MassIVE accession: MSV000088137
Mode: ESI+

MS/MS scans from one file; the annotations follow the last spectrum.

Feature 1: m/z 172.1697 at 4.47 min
57.070	7.2 = C4H9+
67.055	9.1 = C5H7+
69.070	6.3 = C5H9+
74.060	9.2 = C3H8NO+ (loss of C7H14)
88.076	24.5 = C4H10NO+ (loss of C6H12)
100.112	57.0 = C6H14N+ (loss of C4H8O)
102.092	13.0 = C5H12NO+ (loss of C5H10)
109.101	14.9 = C8H13+ (loss of C2H9NO)
122.019	17.7
128.144	14.7 = C8H18N+ (loss of C2H4O)
130.967	6.7
132.004	8.4
150.014	34.1
172.170	100.0 = C10H22NO+ precursor
Feature 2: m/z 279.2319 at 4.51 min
57.070	30.6 = C4H9+
67.055	68.2 = C5H7+
69.070	17.7 = C5H9+
81.070	95.4 = C6H9+
83.086	13.0 = C6H11+
93.070	24.9 = C7H9+
95.086	100.0 = C7H11+
107.086	21.3 = C8H11+
109.101	50.3 = C8H13+
121.101	22.0 = C9H13+
123.117	23.9 = C9H15+
135.117	17.3 = C10H15+
137.133	14.4 = C10H17+
279.232	36.5 = C18H31O2+ precursor
Feature 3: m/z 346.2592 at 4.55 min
67.055	22.6 = C5H7+
81.070	40.9 = C6H9+
93.070	26.4 = C7H9+
95.086	44.8 = C7H11+
107.086	27.1 = C8H11+
109.101	39.5 = C8H13+
121.101	25.8 = C9H13+
133.101	28.8 = C10H13+
265.216	96.5 = C17H29O2+ (loss of CH7NO3)
266.220	24.5
275.200	30.5 = C18H27O2+ (loss of H9NO3)
293.211	100.0 = C18H29O3+ (loss of 2 H2O + NH3)
294.215	27.4
311.222	41.6 = C18H31O4+ (loss of H2O + NH3)
Feature 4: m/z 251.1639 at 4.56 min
81.070	10.5 = C6H9+
93.070	12.1 = C7H9+
95.086	7.2 = C7H11+
109.101	4.2 = C8H13+
119.086	5.1 = C9H11+
121.101	100.0 = C9H13+
122.104	11.0
123.081	6.4 = C8H11O+
135.117	4.4 = C10H15+
145.101	4.5 = C11H13+
153.055	7.0 = C8H9O3+ (loss of C7H14)
209.117	54.0 = C12H17O3+ (loss of C3H6)
210.121	7.7
Feature 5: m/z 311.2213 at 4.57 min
57.070	51.9 = C4H9+
67.055	40.7 = C5H7+
71.086	37.4 = C5H11+
81.070	60.4 = C6H9+
83.086	40.3 = C6H11+
93.070	40.5 = C7H9+
95.085	56.7 = C7H11+
107.086	44.2 = C8H11+
109.101	45.1 = C8H13+
133.101	41.0 = C10H13+
209.117	100.0 = C12H17O3+
237.112	66.5
275.200	38.6 = C18H27O2+ (loss of 2 H2O)
293.211	40.2 = C18H29O3+ (loss of H2O)
Feature 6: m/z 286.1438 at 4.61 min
69.070	4.3 = C5H9+
112.076	6.6 = C6H10NO+
135.044	18.1 = C8H7O2+
143.049	5.2 = C10H7O+
171.044	5.9 = C11H7O2+
201.055	100.0 = C12H9O3+ (loss of C5H11N)
202.058	13.8
286.144	79.6 = C17H20NO3+ precursor
Feature 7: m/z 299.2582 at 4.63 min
55.055	34.9 = C4H7+
69.070	87.5 = C5H9+
81.070	59.1 = C6H9+
83.086	100.0 = C6H11+
95.086	54.6 = C7H11+
97.101	87.2 = C7H13+
109.101	41.6 = C8H13+
111.117	43.2 = C8H15+
121.101	31.8 = C9H13+
133.101	33.6 = C10H13+
135.117	34.1 = C10H15+
147.117	30.1 = C11H15+
245.226	48.9 = C18H29+ (loss of 3 H2O)
263.237	39.6 = C18H31O+ (loss of 2 H2O)
Feature 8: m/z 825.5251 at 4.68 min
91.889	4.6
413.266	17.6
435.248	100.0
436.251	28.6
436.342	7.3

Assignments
1 (172.1697): C10H22NO+; most likely C10H21NO as [M+H]+. No structure assigned.
Chance of each structure for C10H21NO [M+H]+: 8% N,N-Dimethyloctanamide, CCCCCCCC(=O)N(C)C | 5% N-pentylpentanamide, CCCCCNC(=O)CCCC | 5% Decanamide, CCCCCCCCCC(N)=O | 82% none of these
2 (279.2319): The ion is C18H31O2+. Likely class: Fatty Acyls.
3 (346.2592): C18H36NO5+; most likely C18H32O5 as [M+NH4]+. No structure assigned.
4 (251.1639): The ion is C15H23O3+.
5 (311.2213): The ion is C18H31O4+.
6 (286.1438): [M+H]+, C17H19NO3, O=C(C=CC=Cc1ccc2c(c1)OCO2)N1CCCCC1, Piperine [level 2]. Compound class: Alkaloids and derivatives.
7 (299.2582): The ion is C18H35O3+.
8 (825.5251): Unassigned.
